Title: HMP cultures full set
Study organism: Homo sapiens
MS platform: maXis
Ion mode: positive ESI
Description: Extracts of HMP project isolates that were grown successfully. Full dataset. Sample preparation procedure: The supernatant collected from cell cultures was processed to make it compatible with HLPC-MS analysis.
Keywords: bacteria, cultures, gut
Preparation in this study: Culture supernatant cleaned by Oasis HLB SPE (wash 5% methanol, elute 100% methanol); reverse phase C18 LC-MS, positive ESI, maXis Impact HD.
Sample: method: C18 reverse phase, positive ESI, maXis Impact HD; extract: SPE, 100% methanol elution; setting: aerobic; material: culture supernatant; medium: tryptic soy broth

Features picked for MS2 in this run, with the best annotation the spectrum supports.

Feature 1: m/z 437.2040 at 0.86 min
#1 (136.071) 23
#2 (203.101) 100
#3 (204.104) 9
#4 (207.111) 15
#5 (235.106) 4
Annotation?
Ion C20H29N4O7+, likely [M+H]+ of C20H28N4O7; structure open. Likely class: Polypeptides. Estimated probability 0.95.
Peaks:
  235.106: C12H15N2O3+
  207.111: C11H15N2O2+
  203.101: C8H15N2O4+
  136.071: C3H10N3O3+
Ranked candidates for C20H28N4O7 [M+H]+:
  0.21 CC(N)C(=O)NC(Cc1ccc(O)cc1)C(=O)N1CCCC1C(=O)NC(CO)C(=O)O (in silico)
  0.79 not listed

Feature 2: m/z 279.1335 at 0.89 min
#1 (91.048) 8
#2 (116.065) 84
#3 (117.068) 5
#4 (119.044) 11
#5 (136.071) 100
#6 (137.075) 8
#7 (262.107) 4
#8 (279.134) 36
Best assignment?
Putatively tyrosyl-proline (C14H18N2O4, [M+H]+): NC(Cc1ccc(O)cc1)C(=O)N1CCCC1C(=O)O. Belongs to Organic acids and derivatives / Carboxylic acids and derivatives.
Peaks:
  279.134: C14H19N2O4+ precursor
  262.107: C14H16NO4+ (NH3 lost)
  119.044: C3H7N2O3+ (C11H12O lost)

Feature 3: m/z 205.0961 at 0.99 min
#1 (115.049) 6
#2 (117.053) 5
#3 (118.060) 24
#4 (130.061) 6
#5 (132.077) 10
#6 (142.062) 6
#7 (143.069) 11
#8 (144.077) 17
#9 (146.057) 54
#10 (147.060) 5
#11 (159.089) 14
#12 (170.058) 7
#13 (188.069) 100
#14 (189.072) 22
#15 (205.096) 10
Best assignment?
[M+H]+, C11H12N2O2, NC(Cc1c[nH]c2ccccc12)C(=O)O, Tryptophan [level 2]. (Organoheterocyclic compounds > Indoles and derivatives).
Peaks:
  205.096: C11H13N2O2+ precursor
  188.069: C11H10NO2+ (NH3 lost)
  115.049: C4H7N2O2+ (C7H6 lost)
